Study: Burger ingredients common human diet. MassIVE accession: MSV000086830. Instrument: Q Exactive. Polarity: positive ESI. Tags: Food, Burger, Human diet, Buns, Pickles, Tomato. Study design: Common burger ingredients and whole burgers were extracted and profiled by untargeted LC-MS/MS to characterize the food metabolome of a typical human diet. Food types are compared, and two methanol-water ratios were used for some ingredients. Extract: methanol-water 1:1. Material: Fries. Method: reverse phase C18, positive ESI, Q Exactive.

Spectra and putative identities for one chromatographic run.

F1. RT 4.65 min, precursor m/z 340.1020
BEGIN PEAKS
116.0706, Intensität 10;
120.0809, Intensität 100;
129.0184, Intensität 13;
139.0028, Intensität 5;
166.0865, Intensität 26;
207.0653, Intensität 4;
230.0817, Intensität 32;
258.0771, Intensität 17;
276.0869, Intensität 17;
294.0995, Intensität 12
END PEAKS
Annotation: Likely formula C15H17NO8 ([M+H]+, ion C15H18NO8+). Likely class: Carboxylic acids and derivatives.
Candidates for C15H17NO8 [M+H]+, with the chance of each: O=C(O)CC(O)(CC(=O)NC(Cc1ccccc1)C(=O)O)C(=O)O: 25%; O=C(O)CC(O)(CC(=O)O)C(=O)NC(Cc1ccccc1)C(=O)O: 9%; NC(Cc1ccccc1)C(=O)OC(CC(=O)O)(CC(=O)O)C(=O)O: 4%; other: 62%
Annotated peaks: 116.0706 C5H10NO2+; 120.0809 C8H10N+; 129.0184 C5H5O4+; 166.0865 C9H12NO2+; 207.0653 C11H11O4+; 230.0817 C13H12NO3+; 258.0771 C14H12NO4+ (loss of CH6O4); 276.0869 C14H14NO5+ (loss of CH2O2 + H2O)

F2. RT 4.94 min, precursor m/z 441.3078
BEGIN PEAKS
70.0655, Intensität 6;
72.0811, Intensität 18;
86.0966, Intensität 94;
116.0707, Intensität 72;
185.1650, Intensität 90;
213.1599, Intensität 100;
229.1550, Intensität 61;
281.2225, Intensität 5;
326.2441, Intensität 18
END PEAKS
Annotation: Likely formula C22H40N4O5 ([M+H]+, ion C22H41N4O5+).
Annotated peaks: 70.0655 C4H8N+; 72.0811 C4H10N+; 86.0966 C5H12N+; 116.0707 C5H10NO2+; 185.1650 C10H21N2O+; 213.1599 C11H21N2O2+; 229.1550 C11H21N2O3+; 281.2225 C16H29N2O2+; 326.2441 C17H32N3O3+

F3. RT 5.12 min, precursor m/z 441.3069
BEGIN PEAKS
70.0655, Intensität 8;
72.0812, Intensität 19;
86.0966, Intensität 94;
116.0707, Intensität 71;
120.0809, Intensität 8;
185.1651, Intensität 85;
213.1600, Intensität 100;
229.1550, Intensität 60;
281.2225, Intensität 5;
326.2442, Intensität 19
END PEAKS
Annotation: Likely formula C22H40N4O5 ([M+H]+, ion C22H41N4O5+).
Annotated peaks: 70.0655 C4H8N+; 72.0812 C4H10N+; 86.0966 C5H12N+; 116.0707 C5H10NO2+; 120.0809 C8H10N+; 185.1651 C10H21N2O+; 213.1600 C11H21N2O2+; 229.1550 C11H21N2O3+; 281.2225 C16H29N2O2+; 326.2442 C17H32N3O3+

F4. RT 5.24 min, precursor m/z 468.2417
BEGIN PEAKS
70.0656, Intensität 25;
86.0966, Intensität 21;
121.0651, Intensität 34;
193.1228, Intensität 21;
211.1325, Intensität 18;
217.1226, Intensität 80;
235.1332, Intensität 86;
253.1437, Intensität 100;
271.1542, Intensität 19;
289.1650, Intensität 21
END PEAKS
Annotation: Composition C20H38NO11+; not identified further.
Annotated peaks: 121.0651 C8H9O+; 193.1228 C12H17O2+; 211.1325 C12H19O3+; 217.1226 C14H17O2+; 235.1332 C14H19O3+; 253.1437 C14H21O4+; 271.1542 C14H23O5+; 289.1650 C14H25O6+

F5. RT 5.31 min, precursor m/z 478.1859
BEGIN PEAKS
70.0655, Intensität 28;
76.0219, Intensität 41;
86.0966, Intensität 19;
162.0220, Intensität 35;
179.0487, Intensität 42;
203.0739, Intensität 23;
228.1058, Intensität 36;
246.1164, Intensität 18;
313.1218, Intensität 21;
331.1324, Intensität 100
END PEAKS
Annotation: Likely formula C19H31N3O9S ([M+H]+, ion C19H32N3O9S+). Likely class: Carboxylic acids and derivatives.
Candidates for C19H31N3O9S [M+H]+, with the chance of each: CCCCCC(=O)C(CC(=O)O)SCC(NC(=O)CCC(N)C(=O)O)C(=O)NCC(=O)O (in silico): 5%; NC(CCC(=O)NC(CSC1CC(=O)OC1CCCCCO)C(=O)NCC(=O)O)C(=O)O (in silico): 4%; CCCCCC(=O)CC(SCC(NC(=O)CCC(N)C(=O)O)C(=O)NCC(=O)O)C(=O)O (in silico): 3%; other: 88%
Annotated peaks: 70.0655 C4H8N+; 76.0219 C2H6NS+; 86.0966 C5H12N+; 162.0220 C5H8NO3S+; 203.0739 C9H15O3S+; 228.1058 C11H18NO2S+; 246.1164 C11H20NO3S+; 313.1218 C14H21N2O4S+; 331.1324 C14H23N2O5S+

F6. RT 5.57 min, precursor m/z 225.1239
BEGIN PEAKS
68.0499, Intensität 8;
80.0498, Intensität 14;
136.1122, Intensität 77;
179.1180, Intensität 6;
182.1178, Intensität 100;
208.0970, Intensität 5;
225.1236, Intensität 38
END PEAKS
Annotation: Likely formula C11H16N2O3 ([M+H]+, ion C11H17N2O3+). Likely class: Carboxylic acids and derivatives.
Annotated peaks: 68.0499 C4H6N+; 80.0498 C5H6N+; 136.1122 C9H14N+ (loss of C2H3NO3); 179.1180 C10H15N2O+ (loss of CH2O2); 182.1178 C10H16NO2+ (loss of HNCO); 208.0970 C11H14NO3+ (loss of NH3); 225.1236 precursor

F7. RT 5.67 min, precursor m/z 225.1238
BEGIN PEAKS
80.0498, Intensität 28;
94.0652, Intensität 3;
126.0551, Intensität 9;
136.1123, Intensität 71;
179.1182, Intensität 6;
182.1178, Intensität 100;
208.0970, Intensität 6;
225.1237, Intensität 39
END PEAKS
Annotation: Likely formula C11H16N2O3 ([M+H]+, ion C11H17N2O3+). Likely class: Carboxylic acids and derivatives.
Annotated peaks: 80.0498 C5H6N+; 126.0551 C6H8NO2+ (loss of C5H9NO); 136.1123 C9H14N+ (loss of C2H3NO3); 179.1182 C10H15N2O+ (loss of CH2O2); 182.1178 C10H16NO2+ (loss of HNCO); 208.0970 C11H14NO3+ (loss of NH3); 225.1237 precursor

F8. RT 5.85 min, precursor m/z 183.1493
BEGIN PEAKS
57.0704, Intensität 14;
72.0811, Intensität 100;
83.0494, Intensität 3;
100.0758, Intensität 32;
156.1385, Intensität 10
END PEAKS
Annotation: Composition C10H19N2O+; not identified further.
Annotated peaks: 57.0704 C4H9+; 72.0811 C4H10N+; 100.0758 C5H10NO+ (loss of C5H9N); 156.1385 C9H18NO+ (loss of HCN)

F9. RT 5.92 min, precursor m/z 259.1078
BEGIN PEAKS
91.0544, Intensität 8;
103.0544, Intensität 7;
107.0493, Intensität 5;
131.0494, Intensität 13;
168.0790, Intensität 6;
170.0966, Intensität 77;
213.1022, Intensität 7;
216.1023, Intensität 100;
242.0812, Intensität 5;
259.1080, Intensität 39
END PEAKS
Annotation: Likely formula C14H14N2O3 ([M+H]+, ion C14H15N2O3+).
Candidates for C14H14N2O3 [M+H]+, with the chance of each: NC(=O)c1ccn(C(Cc2ccccc2)C(=O)O)c1 (in silico): 13%; other: 87%
Annotated peaks: 91.0544 C7H7+; 103.0544 C8H7+; 107.0493 C7H7O+; 131.0494 C9H7O+; 170.0966 C12H12N+ (loss of C2H3NO3); 213.1022 C13H13N2O+ (loss of CH2O2); 216.1023 C13H14NO2+ (loss of HNCO); 242.0812 C14H12NO3+ (loss of NH3); 259.1080 precursor

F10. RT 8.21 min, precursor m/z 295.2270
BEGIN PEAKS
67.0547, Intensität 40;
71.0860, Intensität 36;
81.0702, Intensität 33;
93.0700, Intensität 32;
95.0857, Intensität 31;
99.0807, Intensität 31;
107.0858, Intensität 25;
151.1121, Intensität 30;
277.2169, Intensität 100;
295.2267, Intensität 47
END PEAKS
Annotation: Composition C18H31O3+; not identified further.
Annotated peaks: 67.0547 C5H7+; 71.0860 C5H11+; 81.0702 C6H9+; 93.0700 C7H9+; 95.0857 C7H11+; 99.0807 C6H11O+; 107.0858 C8H11+; 151.1121 C10H15O+; 277.2169 C18H29O2+ (loss of H2O); 295.2267 precursor

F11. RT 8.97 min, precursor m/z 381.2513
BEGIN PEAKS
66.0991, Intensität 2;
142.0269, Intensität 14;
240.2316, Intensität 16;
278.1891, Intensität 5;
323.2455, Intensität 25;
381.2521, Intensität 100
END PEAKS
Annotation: Unknown.

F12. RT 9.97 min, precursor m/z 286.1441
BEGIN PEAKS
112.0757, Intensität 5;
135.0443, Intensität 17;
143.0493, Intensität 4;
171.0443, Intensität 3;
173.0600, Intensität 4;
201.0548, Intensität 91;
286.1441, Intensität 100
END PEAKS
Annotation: C17H19NO3, seen as [M+H]+. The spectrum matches Piperine, O=C(C=CC=Cc1ccc2c(c1)OCO2)N1CCCCC1 (MSI level 2).
Annotated peaks: 112.0757 C6H10NO+; 135.0443 C8H7O2+; 143.0493 C10H7O+; 171.0443 C11H7O2+; 173.0600 C11H9O2+; 201.0548 C12H9O3+ (loss of C5H11N); 286.1441 precursor

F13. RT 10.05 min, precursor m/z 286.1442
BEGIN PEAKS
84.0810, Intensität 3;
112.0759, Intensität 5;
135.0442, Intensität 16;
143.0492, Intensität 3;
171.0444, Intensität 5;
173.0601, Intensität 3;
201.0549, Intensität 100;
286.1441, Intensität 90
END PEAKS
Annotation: Piperine, C17H19NO3, [M+H]+, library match (level 2). SMILES C1CCN(C(=O)C=CC=Cc2ccc3c(c2)OCO3)CC1. Class: Alkaloids and derivatives.
Annotated peaks: 84.0810 C5H10N+ tetrahydropyridinium (piperidine type); 112.0759 C6H10NO+; 135.0442 C8H7O2+; 143.0492 C10H7O+; 171.0444 C11H7O2+; 173.0601 C11H9O2+; 201.0549 C12H9O3+ (loss of C5H11N); 286.1441 precursor

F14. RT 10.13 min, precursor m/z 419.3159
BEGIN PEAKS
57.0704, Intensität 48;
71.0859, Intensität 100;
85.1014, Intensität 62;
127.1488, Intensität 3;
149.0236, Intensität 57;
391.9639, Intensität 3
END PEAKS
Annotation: C26H43O4+ fits the precursor and fragments; [M+H]+ of C26H42O4. Structure not assigned.
Annotated peaks: 57.0704 C4H9+; 71.0859 C5H11+; 85.1014 C6H13+; 149.0236 C8H5O3+

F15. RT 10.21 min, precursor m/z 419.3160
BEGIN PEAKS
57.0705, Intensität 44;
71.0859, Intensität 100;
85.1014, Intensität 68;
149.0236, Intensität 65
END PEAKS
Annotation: Ion C26H43O4+; neutral C26H42O4, RDBE 6; structure open.
Annotated peaks: 57.0705 C4H9+; 71.0859 C5H11+; 85.1014 C6H13+; 149.0236 C8H5O3+

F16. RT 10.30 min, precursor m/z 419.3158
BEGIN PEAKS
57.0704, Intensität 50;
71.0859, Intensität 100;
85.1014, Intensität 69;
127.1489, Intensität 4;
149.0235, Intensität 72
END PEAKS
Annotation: Best formula C26H42O4 as [M+H]+; not identified further.
Annotated peaks: 57.0704 C4H9+; 71.0859 C5H11+; 85.1014 C6H13+; 149.0235 C8H5O3+

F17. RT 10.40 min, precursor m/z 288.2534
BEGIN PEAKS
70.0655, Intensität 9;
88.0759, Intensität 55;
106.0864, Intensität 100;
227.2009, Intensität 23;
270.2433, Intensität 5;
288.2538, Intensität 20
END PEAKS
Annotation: C16H33NO3, seen as [M+H]+. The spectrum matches Lauryl diethanolamide, CCCCCCCCCCCC(=O)N(CCO)CCO (MSI level 2). Chain, branch and double-bond positions are not determined.
Annotated peaks: 70.0655 C4H8N+; 88.0759 C4H10NO+; 106.0864 C4H12NO2+; 227.2009 C14H27O2+ (loss of C2H7NO); 270.2433 C16H32NO2+ (loss of H2O); 288.2538 precursor

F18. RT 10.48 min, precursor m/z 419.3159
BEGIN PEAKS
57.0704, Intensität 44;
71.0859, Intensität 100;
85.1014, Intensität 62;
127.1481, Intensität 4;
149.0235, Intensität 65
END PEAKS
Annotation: Precursor ion composition C26H43O4+; no structure assigned.
Annotated peaks: 57.0704 C4H9+; 71.0859 C5H11+; 85.1014 C6H13+; 149.0235 C8H5O3+

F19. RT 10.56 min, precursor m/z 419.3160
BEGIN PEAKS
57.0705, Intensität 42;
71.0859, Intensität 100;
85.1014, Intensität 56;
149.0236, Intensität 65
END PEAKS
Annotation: Formula only (level 4): C26H42O4, [M+H]+.
Annotated peaks: 57.0705 C4H9+; 71.0859 C5H11+; 85.1014 C6H13+; 149.0236 C8H5O3+

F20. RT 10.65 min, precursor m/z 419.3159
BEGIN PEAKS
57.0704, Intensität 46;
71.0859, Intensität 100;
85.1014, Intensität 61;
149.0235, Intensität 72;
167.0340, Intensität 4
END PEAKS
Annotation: Ion C26H43O4+; neutral C26H42O4, RDBE 6; structure open.
Annotated peaks: 57.0704 C4H9+; 71.0859 C5H11+; 85.1014 C6H13+; 149.0235 C8H5O3+

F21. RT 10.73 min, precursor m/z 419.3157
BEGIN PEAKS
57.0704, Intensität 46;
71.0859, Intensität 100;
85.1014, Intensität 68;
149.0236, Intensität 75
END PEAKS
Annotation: Formula only (level 4): C26H42O4, [M+H]+.
Annotated peaks: 57.0704 C4H9+; 71.0859 C5H11+; 85.1014 C6H13+; 149.0236 C8H5O3+

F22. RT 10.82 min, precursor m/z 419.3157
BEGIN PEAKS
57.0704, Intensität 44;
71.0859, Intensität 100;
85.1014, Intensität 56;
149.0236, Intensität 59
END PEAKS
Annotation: Best formula C26H42O4 as [M+H]+; not identified further.
Annotated peaks: 57.0704 C4H9+; 71.0859 C5H11+; 85.1014 C6H13+; 149.0236 C8H5O3+

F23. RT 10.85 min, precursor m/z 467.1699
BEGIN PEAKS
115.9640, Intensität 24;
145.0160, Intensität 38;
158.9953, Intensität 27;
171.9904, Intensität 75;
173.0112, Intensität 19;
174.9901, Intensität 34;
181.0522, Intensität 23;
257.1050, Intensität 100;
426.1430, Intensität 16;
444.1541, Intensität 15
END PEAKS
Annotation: Unknown.

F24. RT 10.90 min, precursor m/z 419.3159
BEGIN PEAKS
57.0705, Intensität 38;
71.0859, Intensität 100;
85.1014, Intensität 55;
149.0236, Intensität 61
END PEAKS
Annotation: Best formula C26H42O4 as [M+H]+; not identified further.
Annotated peaks: 57.0705 C4H9+; 71.0859 C5H11+; 85.1014 C6H13+; 149.0236 C8H5O3+

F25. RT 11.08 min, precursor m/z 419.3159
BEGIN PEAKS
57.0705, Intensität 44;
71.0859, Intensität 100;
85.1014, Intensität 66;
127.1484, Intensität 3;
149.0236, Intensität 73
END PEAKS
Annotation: Best formula C26H42O4 as [M+H]+; not identified further.
Annotated peaks: 57.0705 C4H9+; 71.0859 C5H11+; 85.1014 C6H13+; 149.0236 C8H5O3+

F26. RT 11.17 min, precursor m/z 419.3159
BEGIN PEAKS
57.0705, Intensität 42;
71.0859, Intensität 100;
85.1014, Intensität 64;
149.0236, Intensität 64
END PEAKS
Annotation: Formula only (level 4): ion C26H43O4+; adduct uncertain.
Annotated peaks: 57.0705 C4H9+; 71.0859 C5H11+; 85.1014 C6H13+; 149.0236 C8H5O3+

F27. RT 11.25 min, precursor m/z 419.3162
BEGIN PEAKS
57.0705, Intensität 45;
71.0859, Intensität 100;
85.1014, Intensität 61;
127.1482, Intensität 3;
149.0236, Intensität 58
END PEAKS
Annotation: Best formula C26H42O4 as [M+H]+; not identified further.
Annotated peaks: 57.0705 C4H9+; 71.0859 C5H11+; 85.1014 C6H13+; 149.0236 C8H5O3+

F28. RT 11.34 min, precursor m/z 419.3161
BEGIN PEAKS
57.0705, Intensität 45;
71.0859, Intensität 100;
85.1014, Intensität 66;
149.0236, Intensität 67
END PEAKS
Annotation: Best formula C26H42O4 as [M+H]+; not identified further.
Annotated peaks: 57.0705 C4H9+; 71.0859 C5H11+; 85.1014 C6H13+; 149.0236 C8H5O3+

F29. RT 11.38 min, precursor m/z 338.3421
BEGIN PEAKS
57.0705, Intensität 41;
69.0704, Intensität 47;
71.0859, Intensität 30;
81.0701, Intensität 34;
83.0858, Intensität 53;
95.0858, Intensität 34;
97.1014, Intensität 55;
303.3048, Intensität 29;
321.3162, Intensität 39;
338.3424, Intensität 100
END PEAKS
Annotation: C22H43NO, seen as [M+H]+: FA 22:1 amide.
Annotated peaks: 57.0705 C4H9+; 69.0704 C5H9+; 71.0859 C5H11+; 81.0701 C6H9+; 83.0858 C6H11+; 95.0858 C7H11+; 97.1014 C7H13+; 303.3048 C22H39+ (loss of H2O + NH3); 321.3162 C22H41O+ (loss of NH3); 338.3424 precursor

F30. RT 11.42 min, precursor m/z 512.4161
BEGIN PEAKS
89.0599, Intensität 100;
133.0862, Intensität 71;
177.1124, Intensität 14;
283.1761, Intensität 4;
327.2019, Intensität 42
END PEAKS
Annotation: Likely formula C26H54O8 ([M+NH4]+, ion C26H58NO8+). Likely class: Organooxygen compounds.
Candidates for C26H54O8 [M+NH4]+, with the chance of each: Dodecylheptaglycol, CCCCCCCCCCCCOCCOCCOCCOCCOCCOCCOCCO: 30%; CCCCCCCCCCC(C)OCCOCCOCCOCCOCCOCCOCCO (in silico): 5%; other: 65%
Annotated peaks: 89.0599 C4H9O2+; 133.0862 C6H13O3+; 177.1124 C8H17O4+; 283.1761 C12H27O7+; 327.2019 C14H31O8+

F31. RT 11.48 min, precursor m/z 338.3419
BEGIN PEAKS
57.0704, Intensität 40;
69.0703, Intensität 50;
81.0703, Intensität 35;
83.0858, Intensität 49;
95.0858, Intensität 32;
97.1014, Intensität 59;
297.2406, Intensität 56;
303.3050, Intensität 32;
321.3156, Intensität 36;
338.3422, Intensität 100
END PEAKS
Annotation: [M+H]+ of FA 22:1 amide, C22H43NO; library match, given at the level the spectrum supports.
Annotated peaks: 57.0704 C4H9+; 69.0703 C5H9+; 81.0703 C6H9+; 83.0858 C6H11+; 95.0858 C7H11+; 97.1014 C7H13+; 303.3050 C22H39+ (loss of H2O + NH3); 321.3156 C22H41O+ (loss of NH3); 338.3422 precursor

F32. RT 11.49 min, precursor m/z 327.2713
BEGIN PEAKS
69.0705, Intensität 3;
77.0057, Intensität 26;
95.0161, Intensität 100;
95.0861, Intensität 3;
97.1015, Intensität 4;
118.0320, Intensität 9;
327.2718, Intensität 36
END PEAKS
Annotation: Unknown.

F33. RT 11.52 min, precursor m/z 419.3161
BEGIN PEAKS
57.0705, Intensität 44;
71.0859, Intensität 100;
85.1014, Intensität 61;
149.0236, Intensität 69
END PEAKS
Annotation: Best formula C26H42O4 as [M+H]+; not identified further.
Annotated peaks: 57.0705 C4H9+; 71.0859 C5H11+; 85.1014 C6H13+; 149.0236 C8H5O3+

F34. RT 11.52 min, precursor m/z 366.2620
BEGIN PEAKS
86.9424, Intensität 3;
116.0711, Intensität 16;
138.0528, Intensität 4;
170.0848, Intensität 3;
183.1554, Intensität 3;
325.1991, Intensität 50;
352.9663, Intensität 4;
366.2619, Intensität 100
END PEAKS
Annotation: Unassigned.

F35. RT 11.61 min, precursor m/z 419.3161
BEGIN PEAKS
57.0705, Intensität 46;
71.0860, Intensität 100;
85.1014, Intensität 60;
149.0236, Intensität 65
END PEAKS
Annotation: Formula C26H42O4 ([M+H]+), rings plus double bonds: 6. No structure assigned.
Annotated peaks: 57.0705 C4H9+; 71.0860 C5H11+; 85.1014 C6H13+; 149.0236 C8H5O3+

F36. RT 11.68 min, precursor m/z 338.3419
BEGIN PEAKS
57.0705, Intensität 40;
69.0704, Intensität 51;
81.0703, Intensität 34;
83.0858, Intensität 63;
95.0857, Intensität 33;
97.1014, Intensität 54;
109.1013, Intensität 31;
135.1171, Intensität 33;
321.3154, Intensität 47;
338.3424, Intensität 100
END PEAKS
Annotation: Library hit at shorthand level: FA 22:1 amide | C22H43NO | [M+H]+. Belongs to fatty acid amide.
Annotated peaks: 57.0705 C4H9+; 69.0704 C5H9+; 81.0703 C6H9+; 83.0858 C6H11+; 95.0857 C7H11+; 97.1014 C7H13+; 109.1013 C8H13+; 135.1171 C10H15+; 321.3154 C22H41O+ (loss of NH3); 338.3424 precursor

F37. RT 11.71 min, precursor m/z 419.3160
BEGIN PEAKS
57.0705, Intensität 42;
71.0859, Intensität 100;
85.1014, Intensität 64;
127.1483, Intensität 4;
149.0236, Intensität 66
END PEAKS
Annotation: Best formula C26H42O4 as [M+H]+; not identified further.
Annotated peaks: 57.0705 C4H9+; 71.0859 C5H11+; 85.1014 C6H13+; 149.0236 C8H5O3+

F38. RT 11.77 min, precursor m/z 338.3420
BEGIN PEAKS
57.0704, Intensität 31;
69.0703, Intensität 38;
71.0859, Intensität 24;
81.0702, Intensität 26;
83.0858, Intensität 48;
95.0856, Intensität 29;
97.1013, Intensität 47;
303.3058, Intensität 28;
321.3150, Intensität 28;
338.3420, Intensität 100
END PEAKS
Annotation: [M+H]+ of FA 22:1 amide, C22H43NO; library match, given at the level the spectrum supports. Belongs to fatty acid amide.
Annotated peaks: 57.0704 C4H9+; 69.0703 C5H9+; 71.0859 C5H11+; 81.0702 C6H9+; 83.0858 C6H11+; 95.0856 C7H11+; 97.1013 C7H13+; 303.3058 C22H39+ (loss of H2O + NH3); 321.3150 C22H41O+ (loss of NH3); 338.3420 precursor
